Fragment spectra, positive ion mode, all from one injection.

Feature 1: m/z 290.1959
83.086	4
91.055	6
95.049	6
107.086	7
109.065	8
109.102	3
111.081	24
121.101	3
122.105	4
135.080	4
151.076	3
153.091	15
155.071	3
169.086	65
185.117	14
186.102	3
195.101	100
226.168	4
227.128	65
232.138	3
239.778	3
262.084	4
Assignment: Likely formula C14H24O5 ([M+NH4]+, ion C14H28NO5+). Confidence 0.98. tR 5.7 min.
Fragment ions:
- 227.128 C12H19O4+ (C2H9NO lost)
- 195.101 C11H15O3+ (C3H13NO2 lost)
- 185.117 C10H17O3+ (C4H11NO2 lost)
- 153.091 C9H13O2+ (C5H15NO3 lost)
- 111.081 C7H11O+ (C7H17NO4 lost)
- 109.065 C7H9O+ (C7H19NO4 lost)
- 107.086 C8H11+ (C6H17NO5 lost)
- 95.049 C6H7O+ (C8H21NO4 lost)
- 91.055 C7H7+ (C7H21NO5 lost)

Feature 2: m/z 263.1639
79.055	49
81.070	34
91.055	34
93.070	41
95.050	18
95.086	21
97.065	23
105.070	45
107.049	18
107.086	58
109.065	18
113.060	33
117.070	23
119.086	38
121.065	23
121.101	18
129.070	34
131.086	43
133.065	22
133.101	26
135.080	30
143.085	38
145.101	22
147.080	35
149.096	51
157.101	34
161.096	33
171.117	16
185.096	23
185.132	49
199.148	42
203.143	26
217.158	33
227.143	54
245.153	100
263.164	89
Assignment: Composition C16H23O3+; not identified further. Confidence 1.00. tR 5.7 min.
Fragment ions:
- 263.164 C16H23O3+ (precursor)
- 245.153 C16H21O2+ (H2O lost)
- 227.143 C16H19O+ (2 H2O lost)
- 217.158 C15H21O+ (CH2O2 lost)
- 203.143 C14H19O+ (C2H4O2 lost)
- 199.148 C15H19+ (CH2O2 + H2O lost)
- 185.132 C14H17+ (C2H6O3 lost)
- 185.096 C13H13O+ (C3H10O2 lost)
- 171.117 C13H15+ (C3H8O3 lost)
- 161.096 C11H13O+ (C5H10O2 lost)
- 157.101 C12H13+ (C4H10O3 lost)
- 149.096 C10H13O+ (C6H10O2 lost)
- 147.080 C10H11O+ (C6H12O2 lost)
- 145.101 C11H13+ (C5H10O3 lost)
- 143.085 C11H11+ (C5H12O3 lost)
- 135.080 C9H11O+ (C7H12O2 lost)
- 133.101 C10H13+ (C6H10O3 lost)
- 133.065 C9H9O+ (C7H14O2 lost)
- 131.086 C10H11+ (C6H12O3 lost)
- 129.070 C10H9+ (C6H14O3 lost)
- 121.065 C8H9O+ (C8H14O2 lost)
- 119.086 C9H11+ (C7H12O3 lost)
- 117.070 C9H9+ (C7H14O3 lost)
- 113.060 C6H9O2+ (C10H14O lost)
- 109.065 C7H9O+ (C9H14O2 lost)
- 107.086 C8H11+ (C8H12O3 lost)
- 107.049 C7H7O+ (C9H16O2 lost)
- 105.070 C8H9+ (C8H14O3 lost)
- 97.065 C6H9O+ (C10H14O2 lost)
- 95.086 C7H11+ (C9H12O3 lost)
- 95.050 C6H7O+ (C10H16O2 lost)
- 93.070 C7H9+ (C9H14O3 lost)
- 91.055 C7H7+ (C9H16O3 lost)
- 81.070 C6H9+ (C10H14O3 lost)
- 79.055 C6H7+ (C10H16O3 lost)

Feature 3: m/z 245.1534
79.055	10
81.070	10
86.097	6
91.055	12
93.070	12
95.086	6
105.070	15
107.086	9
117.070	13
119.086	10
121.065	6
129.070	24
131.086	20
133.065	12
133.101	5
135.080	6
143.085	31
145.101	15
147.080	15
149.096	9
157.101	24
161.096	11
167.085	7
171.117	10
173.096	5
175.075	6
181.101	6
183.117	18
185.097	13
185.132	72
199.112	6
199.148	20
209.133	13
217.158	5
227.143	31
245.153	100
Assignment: Composition C16H21O2+; not identified further. Confidence 1.00. tR 5.7 min.
Fragment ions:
- 245.153 C16H21O2+ (precursor)
- 227.143 C16H19O+ (H2O lost)
- 217.158 C15H21O+ (CO lost)
- 209.133 C16H17+ (2 H2O lost)
- 199.148 C15H19+ (CH2O2 lost)
- 199.112 C14H15O+ (C2H6O lost)
- 185.132 C14H17+ (C2H4O2 lost)
- 185.097 C13H13O+ (C3H8O lost)
- 183.117 C14H15+ (C2H6O2 lost)
- 181.101 C14H13+ (C2H8O2 lost)
- 175.075 C11H11O2+ (C5H10 lost)
- 173.096 C12H13O+ (C4H8O lost)
- 171.117 C13H15+ (C3H6O2 lost)
- 167.085 C13H11+ (C3H10O2 lost)
- 161.096 C11H13O+ (C5H8O lost)
- 157.101 C12H13+ (C4H8O2 lost)
- 149.096 C10H13O+ (C6H8O lost)
- 147.080 C10H11O+ (C6H10O lost)
- 145.101 C11H13+ (C5H8O2 lost)
- 143.085 C11H11+ (C5H10O2 lost)
- 135.080 C9H11O+ (C7H10O lost)
- 133.101 C10H13+ (C6H8O2 lost)
- 133.065 C9H9O+ (C7H12O lost)
- 131.086 C10H11+ (C6H10O2 lost)
- 129.070 C10H9+ (C6H12O2 lost)
- 121.065 C8H9O+ (C8H12O lost)
- 119.086 C9H11+ (C7H10O2 lost)
- 117.070 C9H9+ (C7H12O2 lost)
- 107.086 C8H11+ (C8H10O2 lost)
- 105.070 C8H9+ (C8H12O2 lost)
- 95.086 C7H11+ (C9H10O2 lost)
- 93.070 C7H9+ (C9H12O2 lost)
- 91.055 C7H7+ (C9H14O2 lost)
- 81.070 C6H9+ (C10H12O2 lost)
- 79.055 C6H7+ (C10H14O2 lost)

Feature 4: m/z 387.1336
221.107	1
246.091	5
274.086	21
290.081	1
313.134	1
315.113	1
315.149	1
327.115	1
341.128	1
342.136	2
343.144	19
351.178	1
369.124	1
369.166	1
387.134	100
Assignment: Composition C23H19N2O4+; not identified further. Confidence 0.99. tR 5.7 min.
Fragment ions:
- 387.134 C23H19N2O4+ (precursor)
- 343.144 C22H19N2O2+ (CO2 lost)
- 341.128 C22H17N2O2+ (CH2O2 lost)
- 315.149 C21H19N2O+ (C2O3 lost)
- 313.134 C21H17N2O+ (C2H2O3 lost)
- 274.086 C18H12NO2+ (C5H7NO2 lost)
- 246.091 C17H12NO+ (C6H7NO3 lost)
- 221.107 C15H13N2+ (C8H6O4 lost)

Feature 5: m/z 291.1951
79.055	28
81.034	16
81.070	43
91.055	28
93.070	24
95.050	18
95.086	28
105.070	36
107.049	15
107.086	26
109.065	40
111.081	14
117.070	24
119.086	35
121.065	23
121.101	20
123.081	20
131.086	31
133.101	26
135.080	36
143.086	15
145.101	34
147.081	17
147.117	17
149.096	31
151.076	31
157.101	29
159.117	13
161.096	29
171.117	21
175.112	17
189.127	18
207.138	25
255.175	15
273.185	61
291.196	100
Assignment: Composition C18H27O3+; not identified further. Confidence 1.00. tR 5.8 min.
Fragment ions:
- 291.196 C18H27O3+ (precursor)
- 273.185 C18H25O2+ (H2O lost)
- 255.175 C18H23O+ (2 H2O lost)
- 207.138 C13H19O2+ (C5H8O lost)
- 189.127 C13H17O+ (C5H10O2 lost)
- 175.112 C12H15O+ (C6H12O2 lost)
- 171.117 C13H15+ (C5H12O3 lost)
- 161.096 C11H13O+ (C7H14O2 lost)
- 159.117 C12H15+ (C6H12O3 lost)
- 157.101 C12H13+ (C6H14O3 lost)
- 151.076 C9H11O2+ (C9H16O lost)
- 149.096 C10H13O+ (C8H14O2 lost)
- 147.117 C11H15+ (C7H12O3 lost)
- 147.081 C10H11O+ (C8H16O2 lost)
- 145.101 C11H13+ (C7H14O3 lost)
- 143.086 C11H11+ (C7H16O3 lost)
- 135.080 C9H11O+ (C9H16O2 lost)
- 133.101 C10H13+ (C8H14O3 lost)
- 131.086 C10H11+ (C8H16O3 lost)
- 123.081 C8H11O+ (C10H16O2 lost)
- 121.065 C8H9O+ (C10H18O2 lost)
- 119.086 C9H11+ (C9H16O3 lost)
- 117.070 C9H9+ (C9H18O3 lost)
- 111.081 C7H11O+ (C11H16O2 lost)
- 109.065 C7H9O+ (C11H18O2 lost)
- 107.086 C8H11+ (C10H16O3 lost)
- 107.049 C7H7O+ (C11H20O2 lost)
- 105.070 C8H9+ (C10H18O3 lost)
- 95.086 C7H11+ (C11H16O3 lost)
- 95.050 C6H7O+ (C12H20O2 lost)
- 93.070 C7H9+ (C11H18O3 lost)
- 91.055 C7H7+
- 81.070 C6H9+
- 81.034 C5H5O+
- 79.055 C6H7+

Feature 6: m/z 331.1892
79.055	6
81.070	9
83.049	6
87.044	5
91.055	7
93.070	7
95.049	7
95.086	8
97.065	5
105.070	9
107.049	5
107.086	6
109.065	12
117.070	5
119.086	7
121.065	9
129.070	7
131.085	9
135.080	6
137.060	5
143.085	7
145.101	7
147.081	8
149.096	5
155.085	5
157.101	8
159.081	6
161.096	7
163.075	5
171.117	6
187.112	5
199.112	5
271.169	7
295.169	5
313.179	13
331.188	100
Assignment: Unassigned. tR 5.9 min.

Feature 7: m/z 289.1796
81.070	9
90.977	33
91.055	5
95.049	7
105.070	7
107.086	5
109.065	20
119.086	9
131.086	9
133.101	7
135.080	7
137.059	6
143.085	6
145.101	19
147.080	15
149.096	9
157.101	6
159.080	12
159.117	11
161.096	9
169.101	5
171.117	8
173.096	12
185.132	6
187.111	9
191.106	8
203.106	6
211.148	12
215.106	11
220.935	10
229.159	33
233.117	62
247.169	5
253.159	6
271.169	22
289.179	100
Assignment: Composition C18H25O3+; not identified further. Confidence 0.99. tR 6.0 min.
Fragment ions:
- 289.179 C18H25O3+ (precursor)
- 271.169 C18H23O2+ (H2O lost)
- 253.159 C18H21O+ (2 H2O lost)
- 247.169 C16H23O2+ (C2H2O lost)
- 233.117 C14H17O3+ (C4H8 lost)
- 229.159 C16H21O+ (C2H4O2 lost)
- 215.106 C14H15O2+ (C4H10O lost)
- 211.148 C16H19+ (C2H6O3 lost)
- 203.106 C13H15O2+ (C5H10O lost)
- 191.106 C12H15O2+ (C6H10O lost)
- 187.111 C13H15O+ (C5H10O2 lost)
- 185.132 C14H17+ (C4H8O3 lost)
- 173.096 C12H13O+ (C6H12O2 lost)
- 171.117 C13H15+ (C5H10O3 lost)
- 169.101 C13H13+ (C5H12O3 lost)
- 161.096 C11H13O+ (C7H12O2 lost)
- 159.117 C12H15+ (C6H10O3 lost)
- 159.080 C11H11O+ (C7H14O2 lost)
- 157.101 C12H13+ (C6H12O3 lost)
- 149.096 C10H13O+ (C8H12O2 lost)
- 147.080 C10H11O+ (C8H14O2 lost)
- 145.101 C11H13+ (C7H12O3 lost)
- 143.085 C11H11+ (C7H14O3 lost)
- 137.059 C8H9O2+ (C10H16O lost)
- 135.080 C9H11O+ (C9H14O2 lost)
- 133.101 C10H13+ (C8H12O3 lost)
- 131.086 C10H11+ (C8H14O3 lost)
- 119.086 C9H11+ (C9H14O3 lost)
- 109.065 C7H9O+ (C11H16O2 lost)
- 107.086 C8H11+ (C10H14O3 lost)
- 105.070 C8H9+ (C10H16O3 lost)
- 95.049 C6H7O+ (C12H18O2 lost)
- 91.055 C7H7+ (C11H18O3 lost)
- 81.070 C6H9+

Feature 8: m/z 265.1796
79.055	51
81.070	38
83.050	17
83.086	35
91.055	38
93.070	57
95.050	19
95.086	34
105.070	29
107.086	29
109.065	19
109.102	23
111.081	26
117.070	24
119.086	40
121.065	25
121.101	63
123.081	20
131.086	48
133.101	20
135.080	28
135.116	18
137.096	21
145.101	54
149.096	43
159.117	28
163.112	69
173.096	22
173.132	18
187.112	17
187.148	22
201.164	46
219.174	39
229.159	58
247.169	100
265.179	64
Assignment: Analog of 8-[3-oxo-2-[(E)-pent-2-enyl]cyclopenten-1-yl]octanoic acid (CCC=CCC1=C(CCCCCCCC(=O)O)CCC1=O); mass difference -28.0313, -C2H4. That gives C16H24O3 ([M+H]+). The formula is firmer than the structure. tR 6.0 min.
Fragment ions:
- 265.179 C16H25O3+ (precursor)
- 247.169 C16H23O2+ (H2O lost)
- 229.159 C16H21O+ (2 H2O lost)
- 219.174 C15H23O+ (CH2O2 lost)
- 173.132 C13H17+ (C3H8O3 lost)
- 163.112 C11H15O+ (C5H10O2 lost)
- 159.117 C12H15+ (C4H10O3 lost)
- 149.096 C10H13O+ (C6H12O2 lost)
- 145.101 C11H13+ (C5H12O3 lost)
- 137.096 C9H13O+ (C7H12O2 lost)
- 135.116 C10H15+ (C6H10O3 lost)
- 135.080 C9H11O+ (C7H14O2 lost)
- 133.101 C10H13+ (C6H12O3 lost)
- 131.086 C10H11+ (C6H14O3 lost)
- 123.081 C8H11O+ (C8H14O2 lost)
- 121.065 C8H9O+ (C8H16O2 lost)
- 119.086 C9H11+ (C7H14O3 lost)
- 117.070 C9H9+ (C7H16O3 lost)
- 109.102 C8H13+ (C8H12O3 lost)
- 109.065 C7H9O+ (C9H16O2 lost)
- 107.086 C8H11+ (C8H14O3 lost)
- 105.070 C8H9+ (C8H16O3 lost)
- 95.086 C7H11+ (C9H14O3 lost)
- 95.050 C6H7O+ (C10H18O2 lost)
- 93.070 C7H9+ (C9H16O3 lost)
- 91.055 C7H7+ (C9H18O3 lost)
- 81.070 C6H9+ (C10H16O3 lost)
- 79.055 C6H7+ (C10H18O3 lost)

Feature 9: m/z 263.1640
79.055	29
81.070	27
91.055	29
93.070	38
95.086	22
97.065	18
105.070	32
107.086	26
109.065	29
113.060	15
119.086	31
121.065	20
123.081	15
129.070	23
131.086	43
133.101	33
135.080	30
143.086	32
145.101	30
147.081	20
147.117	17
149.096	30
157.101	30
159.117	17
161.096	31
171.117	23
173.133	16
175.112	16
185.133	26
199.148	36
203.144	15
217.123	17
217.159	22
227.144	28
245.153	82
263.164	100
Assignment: Composition C16H23O3+; not identified further. Confidence 1.00. tR 6.0 min.
Fragment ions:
- 263.164 C16H23O3+ (precursor)
- 245.153 C16H21O2+ (H2O lost)
- 227.144 C16H19O+ (2 H2O lost)
- 217.159 C15H21O+ (CH2O2 lost)
- 217.123 C14H17O2+ (C2H6O lost)
- 203.144 C14H19O+ (C2H4O2 lost)
- 199.148 C15H19+ (CH2O2 + H2O lost)
- 185.133 C14H17+ (C2H6O3 lost)
- 175.112 C12H15O+ (C4H8O2 lost)
- 173.133 C13H17+ (C3H6O3 lost)
- 171.117 C13H15+ (C3H8O3 lost)
- 161.096 C11H13O+ (C5H10O2 lost)
- 159.117 C12H15+ (C4H8O3 lost)
- 157.101 C12H13+ (C4H10O3 lost)
- 149.096 C10H13O+ (C6H10O2 lost)
- 147.117 C11H15+ (C5H8O3 lost)
- 147.081 C10H11O+ (C6H12O2 lost)
- 145.101 C11H13+ (C5H10O3 lost)
- 143.086 C11H11+ (C5H12O3 lost)
- 135.080 C9H11O+ (C7H12O2 lost)
- 133.101 C10H13+ (C6H10O3 lost)
- 131.086 C10H11+ (C6H12O3 lost)
- 129.070 C10H9+ (C6H14O3 lost)
- 123.081 C8H11O+ (C8H12O2 lost)
- 121.065 C8H9O+ (C8H14O2 lost)
- 119.086 C9H11+ (C7H12O3 lost)
- 113.060 C6H9O2+ (C10H14O lost)
- 109.065 C7H9O+ (C9H14O2 lost)
- 107.086 C8H11+ (C8H12O3 lost)
- 105.070 C8H9+ (C8H14O3 lost)
- 97.065 C6H9O+ (C10H14O2 lost)
- 95.086 C7H11+ (C9H12O3 lost)
- 93.070 C7H9+ (C9H14O3 lost)
- 91.055 C7H7+ (C9H16O3 lost)
- 81.070 C6H9+ (C10H14O3 lost)
- 79.055 C6H7+ (C10H16O3 lost)

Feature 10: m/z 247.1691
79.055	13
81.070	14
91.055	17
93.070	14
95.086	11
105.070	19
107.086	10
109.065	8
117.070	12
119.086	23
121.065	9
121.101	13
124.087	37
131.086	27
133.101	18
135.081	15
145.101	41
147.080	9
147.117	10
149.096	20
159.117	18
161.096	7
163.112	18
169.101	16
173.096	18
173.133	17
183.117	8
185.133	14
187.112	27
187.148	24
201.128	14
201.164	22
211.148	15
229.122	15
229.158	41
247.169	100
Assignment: Composition C16H23O2+; not identified further. Confidence 1.00. tR 6.0 min.
Fragment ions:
- 247.169 C16H23O2+ (precursor)
- 229.158 C16H21O+ (H2O lost)
- 211.148 C16H19+ (2 H2O lost)
- 201.164 C15H21+ (CH2O2 lost)
- 201.128 C14H17O+ (C2H6O lost)
- 187.148 C14H19+ (C2H4O2 lost)
- 187.112 C13H15O+ (C3H8O lost)
- 185.133 C14H17+ (C2H6O2 lost)
- 183.117 C14H15+ (C2H8O2 lost)
- 173.133 C13H17+ (C3H6O2 lost)
- 173.096 C12H13O+ (C4H10O lost)
- 169.101 C13H13+ (C3H10O2 lost)
- 163.112 C11H15O+ (C5H8O lost)
- 161.096 C11H13O+ (C5H10O lost)
- 159.117 C12H15+ (C4H8O2 lost)
- 149.096 C10H13O+ (C6H10O lost)
- 147.117 C11H15+ (C5H8O2 lost)
- 147.080 C10H11O+ (C6H12O lost)
- 145.101 C11H13+ (C5H10O2 lost)
- 135.081 C9H11O+ (C7H12O lost)
- 133.101 C10H13+ (C6H10O2 lost)
- 131.086 C10H11+ (C6H12O2 lost)
- 121.065 C8H9O+ (C8H14O lost)
- 119.086 C9H11+ (C7H12O2 lost)
- 117.070 C9H9+ (C7H14O2 lost)
- 109.065 C7H9O+ (C9H14O lost)
- 107.086 C8H11+ (C8H12O2 lost)
- 105.070 C8H9+ (C8H14O2 lost)
- 95.086 C7H11+ (C9H12O2 lost)
- 93.070 C7H9+ (C9H14O2 lost)
- 91.055 C7H7+ (C9H16O2 lost)
- 81.070 C6H9+ (C10H14O2 lost)
- 79.055 C6H7+ (C10H16O2 lost)

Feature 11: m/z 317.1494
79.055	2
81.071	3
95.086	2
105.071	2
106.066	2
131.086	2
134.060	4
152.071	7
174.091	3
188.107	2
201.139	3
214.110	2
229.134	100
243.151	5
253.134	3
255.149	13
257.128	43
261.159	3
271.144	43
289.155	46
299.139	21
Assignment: Likely formula C17H20N2O4 ([M+H]+, ion C17H21N2O4+). Likely class: Tetrapyrroles and derivatives. Confidence 0.86. tR 6.0 min.
Fragment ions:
- 299.139 C17H19N2O3+ (H2O lost)
- 289.155 C16H21N2O3+ (CO lost)
- 271.144 C16H19N2O2+ (CH2O2 lost)
- 257.128 C15H17N2O2+ (C2H4O2 lost)
- 255.149 C16H19N2O+ (CH2O3 lost)
- 229.134 C14H17N2O+ (C3H4O3 lost)
- 152.071 C8H10NO2+ (C9H11NO2 lost)
- 134.060 C8H8NO+ (C9H13NO3 lost)
Candidates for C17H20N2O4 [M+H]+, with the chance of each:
- CCC1=C(C)C(=O)NC1=Cc1[nH]c(C=O)c(CCC(=O)O)c1C (in silico) 0.11
- CCC1=C(C)C(=Cc2[nH]c(C=O)c(CCC(=O)O)c2C)NC1=O (in silico) 0.05
- something else 0.84

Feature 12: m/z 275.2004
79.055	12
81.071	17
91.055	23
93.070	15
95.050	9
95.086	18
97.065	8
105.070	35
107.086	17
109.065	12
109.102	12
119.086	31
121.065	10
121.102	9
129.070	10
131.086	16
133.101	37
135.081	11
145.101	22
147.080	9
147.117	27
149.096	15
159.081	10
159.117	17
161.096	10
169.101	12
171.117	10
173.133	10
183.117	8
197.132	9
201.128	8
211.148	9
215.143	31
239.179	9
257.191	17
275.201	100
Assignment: Composition C18H27O2+; not identified further. Likely class: Fatty Acyls. Confidence 1.00. tR 6.0 min.
Fragment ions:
- 275.201 C18H27O2+ (precursor)
- 257.191 C18H25O+ (H2O lost)
- 215.143 C15H19O+ (C3H8O lost)
- 211.148 C16H19+ (C2H8O2 lost)
- 201.128 C14H17O+ (C4H10O lost)
- 197.132 C15H17+ (C3H10O2 lost)
- 173.133 C13H17+ (C5H10O2 lost)
- 171.117 C13H15+ (C5H12O2 lost)
- 161.096 C11H13O+ (C7H14O lost)
- 159.117 C12H15+ (C6H12O2 lost)
- 159.081 C11H11O+ (C7H16O lost)
- 149.096 C10H13O+ (C8H14O lost)
- 147.117 C11H15+ (C7H12O2 lost)
- 147.080 C10H11O+ (C8H16O lost)
- 145.101 C11H13+ (C7H14O2 lost)
- 135.081 C9H11O+ (C9H16O lost)
- 133.101 C10H13+ (C8H14O2 lost)
- 131.086 C10H11+ (C8H16O2 lost)
- 129.070 C10H9+ (C8H18O2 lost)
- 121.065 C8H9O+ (C10H18O lost)
- 119.086 C9H11+ (C9H16O2 lost)
- 109.102 C8H13+ (C10H14O2 lost)
- 109.065 C7H9O+ (C11H18O lost)
- 107.086 C8H11+ (C10H16O2 lost)
- 105.070 C8H9+ (C10H18O2 lost)
- 97.065 C6H9O+ (C12H18O lost)
- 95.086 C7H11+ (C11H16O2 lost)
- 95.050 C6H7O+ (C12H20O lost)
- 93.070 C7H9+ (C11H18O2 lost)
- 91.055 C7H7+ (C11H20O2 lost)
- 81.071 C6H9+ (C12H18O2 lost)
- 79.055 C6H7+ (C12H20O2 lost)

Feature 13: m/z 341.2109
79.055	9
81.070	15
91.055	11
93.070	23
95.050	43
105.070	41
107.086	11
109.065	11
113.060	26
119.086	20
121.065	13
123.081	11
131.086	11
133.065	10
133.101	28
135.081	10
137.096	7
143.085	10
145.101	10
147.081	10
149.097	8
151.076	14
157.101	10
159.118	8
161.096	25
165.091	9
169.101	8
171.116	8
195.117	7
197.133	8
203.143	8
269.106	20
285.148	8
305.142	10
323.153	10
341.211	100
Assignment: Composition C22H29O3+; not identified further. Confidence 1.00. tR 6.0 min.
Fragment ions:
- 341.211 C22H29O3+ (precursor)
- 285.148 C18H21O3+ (C4H8 lost)
- 203.143 C14H19O+ (C8H10O2 lost)
- 197.133 C15H17+ (C7H12O3 lost)
- 195.117 C15H15+ (C7H14O3 lost)
- 171.116 C13H15+ (C9H14O3 lost)
- 169.101 C13H13+ (C9H16O3 lost)
- 165.091 C10H13O2+ (C12H16O lost)
- 161.096 C11H13O+ (C11H16O2 lost)
- 159.118 C12H15+ (C10H14O3 lost)
- 157.101 C12H13+ (C10H16O3 lost)
- 151.076 C9H11O2+ (C13H18O lost)
- 149.097 C10H13O+ (C12H16O2 lost)
- 147.081 C10H11O+ (C12H18O2 lost)
- 145.101 C11H13+ (C11H16O3 lost)
- 143.085 C11H11+ (C11H18O3 lost)
- 137.096 C9H13O+
- 135.081 C9H11O+
- 133.101 C10H13+
- 133.065 C9H9O+
- 131.086 C10H11+
- 123.081 C8H11O+
- 121.065 C8H9O+
- 119.086 C9H11+
- 113.060 C6H9O2+
- 109.065 C7H9O+
- 107.086 C8H11+
- 105.070 C8H9+
- 95.050 C6H7O+
- 93.070 C7H9+
- 91.055 C7H7+
- 81.070 C6H9+
- 79.055 C6H7+

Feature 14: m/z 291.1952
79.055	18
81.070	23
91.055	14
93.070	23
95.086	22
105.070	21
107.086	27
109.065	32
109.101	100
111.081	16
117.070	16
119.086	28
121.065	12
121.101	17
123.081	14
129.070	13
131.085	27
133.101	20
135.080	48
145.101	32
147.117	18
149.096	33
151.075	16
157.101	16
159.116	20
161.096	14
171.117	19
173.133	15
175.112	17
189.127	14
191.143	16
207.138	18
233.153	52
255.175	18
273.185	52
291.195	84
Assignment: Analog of 8-[3-oxo-2-[(E)-pent-2-enyl]cyclopenten-1-yl]octanoic acid (CCC=CCC1=C(CCCCCCCC(=O)O)CCC1=O); mass difference -2.0157, -H2. Likely C18H26O3, observed as [M+H]+. The formula is firmer than the structure. tR 6.1 min.
Fragment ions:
- 291.195 C18H27O3+ (precursor)
- 273.185 C18H25O2+ (H2O lost)
- 255.175 C18H23O+ (2 H2O lost)
- 233.153 C15H21O2+ (C3H6O lost)
- 191.143 C13H19O+ (C5H8O2 lost)
- 189.127 C13H17O+ (C5H10O2 lost)
- 175.112 C12H15O+ (C6H12O2 lost)
- 173.133 C13H17+ (C5H10O3 lost)
- 171.117 C13H15+ (C5H12O3 lost)
- 161.096 C11H13O+ (C7H14O2 lost)
- 159.116 C12H15+ (C6H12O3 lost)
- 157.101 C12H13+ (C6H14O3 lost)
- 149.096 C10H13O+ (C8H14O2 lost)
- 147.117 C11H15+ (C7H12O3 lost)
- 145.101 C11H13+ (C7H14O3 lost)
- 135.080 C9H11O+ (C9H16O2 lost)
- 133.101 C10H13+ (C8H14O3 lost)
- 131.085 C10H11+ (C8H16O3 lost)
- 129.070 C10H9+ (C8H18O3 lost)
- 123.081 C8H11O+ (C10H16O2 lost)
- 121.065 C8H9O+ (C10H18O2 lost)
- 119.086 C9H11+ (C9H16O3 lost)
- 117.070 C9H9+ (C9H18O3 lost)
- 109.101 C8H13+ (C10H14O3 lost)
- 109.065 C7H9O+ (C11H18O2 lost)
- 107.086 C8H11+ (C10H16O3 lost)
- 105.070 C8H9+ (C10H18O3 lost)
- 95.086 C7H11+ (C11H16O3 lost)
- 93.070 C7H9+ (C11H18O3 lost)
- 91.055 C7H7+
- 81.070 C6H9+
- 79.055 C6H7+

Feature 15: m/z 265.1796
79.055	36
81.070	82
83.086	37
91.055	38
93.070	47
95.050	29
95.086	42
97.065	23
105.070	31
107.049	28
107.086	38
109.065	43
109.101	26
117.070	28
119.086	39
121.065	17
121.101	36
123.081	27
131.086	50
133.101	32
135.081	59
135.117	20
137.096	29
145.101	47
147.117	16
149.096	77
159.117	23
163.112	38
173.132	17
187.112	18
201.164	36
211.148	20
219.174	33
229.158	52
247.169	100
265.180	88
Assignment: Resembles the [M+H-2H2O]+ spectrum of FA 18:2;O3 (m/z 293.2111); the precursor differs by -C2H4. Ion formula C16H25O3+. The formula is firmer than the structure. tR 6.1 min.
Fragment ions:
- 265.180 C16H25O3+ (precursor)
- 247.169 C16H23O2+ (H2O lost)
- 229.158 C16H21O+ (2 H2O lost)
- 219.174 C15H23O+ (CH2O2 lost)
- 211.148 C16H19+ (3 H2O lost)
- 201.164 C15H21+ (CH2O2 + H2O lost)
- 173.132 C13H17+ (C3H8O3 lost)
- 163.112 C11H15O+ (C5H10O2 lost)
- 159.117 C12H15+ (C4H10O3 lost)
- 149.096 C10H13O+ (C6H12O2 lost)
- 147.117 C11H15+ (C5H10O3 lost)
- 145.101 C11H13+ (C5H12O3 lost)
- 137.096 C9H13O+ (C7H12O2 lost)
- 135.117 C10H15+ (C6H10O3 lost)
- 135.081 C9H11O+ (C7H14O2 lost)
- 133.101 C10H13+ (C6H12O3 lost)
- 131.086 C10H11+ (C6H14O3 lost)
- 123.081 C8H11O+ (C8H14O2 lost)
- 121.065 C8H9O+ (C8H16O2 lost)
- 119.086 C9H11+ (C7H14O3 lost)
- 117.070 C9H9+ (C7H16O3 lost)
- 109.101 C8H13+ (C8H12O3 lost)
- 109.065 C7H9O+ (C9H16O2 lost)
- 107.086 C8H11+ (C8H14O3 lost)
- 107.049 C7H7O+ (C9H18O2 lost)
- 105.070 C8H9+ (C8H16O3 lost)
- 97.065 C6H9O+ (C10H16O2 lost)
- 95.086 C7H11+ (C9H14O3 lost)
- 95.050 C6H7O+ (C10H18O2 lost)
- 93.070 C7H9+ (C9H16O3 lost)
- 91.055 C7H7+ (C9H18O3 lost)
- 83.086 C6H11+ (C10H14O3 lost)
- 81.070 C6H9+ (C10H16O3 lost)
- 79.055 C6H7+ (C10H18O3 lost)

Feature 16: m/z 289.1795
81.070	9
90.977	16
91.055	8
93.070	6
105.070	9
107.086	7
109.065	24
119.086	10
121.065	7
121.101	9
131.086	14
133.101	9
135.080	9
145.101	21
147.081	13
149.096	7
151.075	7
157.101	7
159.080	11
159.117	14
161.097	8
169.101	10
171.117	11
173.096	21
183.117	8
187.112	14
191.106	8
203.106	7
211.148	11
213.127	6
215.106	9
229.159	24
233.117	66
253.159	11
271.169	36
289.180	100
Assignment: Composition C18H25O3+; not identified further. Confidence 0.99. tR 6.1 min.
Fragment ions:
- 289.180 C18H25O3+ (precursor)
- 271.169 C18H23O2+ (H2O lost)
- 253.159 C18H21O+ (2 H2O lost)
- 233.117 C14H17O3+ (C4H8 lost)
- 229.159 C16H21O+ (C2H4O2 lost)
- 215.106 C14H15O2+ (C4H10O lost)
- 213.127 C15H17O+ (C3H8O2 lost)
- 211.148 C16H19+ (C2H6O3 lost)
- 203.106 C13H15O2+ (C5H10O lost)
- 191.106 C12H15O2+ (C6H10O lost)
- 187.112 C13H15O+ (C5H10O2 lost)
- 183.117 C14H15+ (C4H10O3 lost)
- 173.096 C12H13O+ (C6H12O2 lost)
- 171.117 C13H15+ (C5H10O3 lost)
- 169.101 C13H13+ (C5H12O3 lost)
- 161.097 C11H13O+ (C7H12O2 lost)
- 159.117 C12H15+ (C6H10O3 lost)
- 159.080 C11H11O+ (C7H14O2 lost)
- 157.101 C12H13+ (C6H12O3 lost)
- 151.075 C9H11O2+ (C9H14O lost)
- 149.096 C10H13O+ (C8H12O2 lost)
- 147.081 C10H11O+ (C8H14O2 lost)
- 145.101 C11H13+ (C7H12O3 lost)
- 135.080 C9H11O+ (C9H14O2 lost)
- 133.101 C10H13+ (C8H12O3 lost)
- 131.086 C10H11+ (C8H14O3 lost)
- 121.065 C8H9O+ (C10H16O2 lost)
- 119.086 C9H11+ (C9H14O3 lost)
- 109.065 C7H9O+ (C11H16O2 lost)
- 107.086 C8H11+ (C10H14O3 lost)
- 105.070 C8H9+ (C10H16O3 lost)
- 93.070 C7H9+ (C11H16O3 lost)
- 91.055 C7H7+ (C11H18O3 lost)
- 81.070 C6H9+

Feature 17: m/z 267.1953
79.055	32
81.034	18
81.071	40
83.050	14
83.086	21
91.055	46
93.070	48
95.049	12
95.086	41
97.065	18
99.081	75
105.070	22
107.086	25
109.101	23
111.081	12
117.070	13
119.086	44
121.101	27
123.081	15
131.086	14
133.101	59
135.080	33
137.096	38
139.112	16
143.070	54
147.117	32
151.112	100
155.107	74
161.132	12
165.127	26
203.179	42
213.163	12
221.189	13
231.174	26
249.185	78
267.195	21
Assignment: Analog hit: FA 18:2;O3 | [M+H-2H2O]+ | delta -26.0157 | -C2H2. That gives C16H27O3+. The link is tentative. tR 6.2 min.
Fragment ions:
- 267.195 C16H27O3+ (precursor)
- 249.185 C16H25O2+ (H2O lost)
- 231.174 C16H23O+ (2 H2O lost)
- 213.163 C16H21+ (3 H2O lost)
- 203.179 C15H23+ (CH2O2 + H2O lost)
- 161.132 C12H17+ (C4H10O3 lost)
- 151.112 C10H15O+ (C6H12O2 lost)
- 147.117 C11H15+ (C5H12O3 lost)
- 137.096 C9H13O+ (C7H14O2 lost)
- 135.080 C9H11O+ (C7H16O2 lost)
- 133.101 C10H13+ (C6H14O3 lost)
- 131.086 C10H11+ (C6H16O3 lost)
- 123.081 C8H11O+ (C8H16O2 lost)
- 119.086 C9H11+ (C7H16O3 lost)
- 117.070 C9H9+ (C7H18O3 lost)
- 111.081 C7H11O+ (C9H16O2 lost)
- 109.101 C8H13+ (C8H14O3 lost)
- 107.086 C8H11+ (C8H16O3 lost)
- 105.070 C8H9+ (C8H18O3 lost)
- 99.081 C6H11O+ (C10H16O2 lost)
- 97.065 C6H9O+ (C10H18O2 lost)
- 95.086 C7H11+ (C9H16O3 lost)
- 95.049 C6H7O+ (C10H20O2 lost)
- 93.070 C7H9+ (C9H18O3 lost)
- 91.055 C7H7+ (C9H20O3 lost)
- 83.086 C6H11+ (C10H16O3 lost)
- 83.050 C5H7O+ (C11H20O2 lost)
- 81.071 C6H9+ (C10H18O3 lost)
- 81.034 C5H5O+ (C11H22O2 lost)
- 79.055 C6H7+ (C10H20O3 lost)

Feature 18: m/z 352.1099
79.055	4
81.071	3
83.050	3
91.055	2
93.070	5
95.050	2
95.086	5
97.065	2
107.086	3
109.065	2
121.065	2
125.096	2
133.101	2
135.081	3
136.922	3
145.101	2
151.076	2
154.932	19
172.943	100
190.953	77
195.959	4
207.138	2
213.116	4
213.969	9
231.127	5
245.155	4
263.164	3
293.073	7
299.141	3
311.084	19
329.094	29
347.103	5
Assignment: Not annotated. tR 6.2 min.

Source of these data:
Source given for the study: environmental samples
MS platform: Q Exactive
Study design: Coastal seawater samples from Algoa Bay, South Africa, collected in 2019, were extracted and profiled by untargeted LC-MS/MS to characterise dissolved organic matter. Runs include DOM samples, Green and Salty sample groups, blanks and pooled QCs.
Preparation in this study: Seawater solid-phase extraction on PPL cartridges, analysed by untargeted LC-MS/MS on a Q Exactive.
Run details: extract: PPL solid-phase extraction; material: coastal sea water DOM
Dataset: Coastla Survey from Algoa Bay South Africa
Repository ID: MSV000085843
